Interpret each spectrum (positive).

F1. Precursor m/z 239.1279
163.0756 100 C10H11O2+ loss of C3H8O2
105.0336 95 C7H5O+ loss of C6H14O3
59.0497 82 C3H7O+ loss of C10H12O3
164.0790 13
106.0369 9
117.0911 5 C6H13O2+ loss of C7H6O2
57.0340 5 C3H5O+ loss of C10H14O3
60.0530 3
123.0441 3
What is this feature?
C13H19O4+; most likely C13H18O4 as [M+H]+. No structure assigned. Class: Benzene and substituted derivatives. Elutes at 3.0 min.
Chance of each structure for C13H18O4 [M+H]+: 5% 1-(1-hydroxypropan-2-yloxy)propan-2-yl benzoate, CC(CO)OCC(C)OC(=O)c1ccccc1 | 4% 3-(3-hydroxypropoxy)propyl benzoate, O=C(OCCCOCCCO)c1ccccc1 | 3% 1-(2-hydroxypropoxy)propan-2-yl benzoate, CC(O)COCC(C)OC(=O)c1ccccc1 | 88% none of these

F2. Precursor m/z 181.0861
135.0805 100 C9H11O+ loss of CH2O2
163.0755 54 C10H11O2+ loss of H2O
99.0442 48 C5H7O2+ loss of C5H6O
181.0860 45 C10H13O3+ precursor
105.0336 30
121.0649 20 C8H9O+ loss of C2H4O2
107.0856 13 C8H11+ loss of C2H2O3
56.9653 13
136.0840 11
93.0700 8
107.0492 8
164.0791 7
95.0492 6
79.0545 5
71.0495 5 C4H7O+ loss of C6H6O2
97.9914 5
117.0699 5
133.0173 4
Which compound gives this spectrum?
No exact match. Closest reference: Phloroglucinol, Oc1cc(O)cc(O)c1 ([M+H]+ 127.0390), shifted by +54.0470 (+C4H6). Likely C10H12O3, observed as [M+H]+. The link is tentative. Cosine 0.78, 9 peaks. Elutes at 2.9 min.

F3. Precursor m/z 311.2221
149.0599 100 C9H9O2+ loss of C9H22O2
74.0968 90
107.0856 68 C8H11+
275.2003 62 C18H27O2+ loss of 2 H2O
125.0962 59 C8H13O+ loss of C10H18O3
99.0442 56 C5H7O2+
95.0856 53 C7H11+
123.0805 48 C8H11O+ loss of C10H20O3
81.0702 48 C6H9+
293.2107 47 C18H29O3+ loss of H2O
93.0700 45 C7H9+
133.1014 36 C10H13+ loss of C8H18O4
121.1013 35 C9H13+ loss of C9H18O4
99.0805 34 C6H11O+
109.1013 34 C8H13+
105.0698 33 C8H9+
85.0650 31 C5H9O+
119.0856 30 C9H11+ loss of C9H20O4
Annotation?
The ion is C18H31O4+. Elutes at 3.0 min.

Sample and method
Species: Homo sapiens
Acquired on: Q Exactive
Study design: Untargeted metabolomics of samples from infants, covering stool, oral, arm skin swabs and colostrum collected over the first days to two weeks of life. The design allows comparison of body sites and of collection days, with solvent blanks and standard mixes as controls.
Time: day 9
Extract: ethanol-water (9:1)
Method: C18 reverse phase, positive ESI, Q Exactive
Material: oral cavity swab
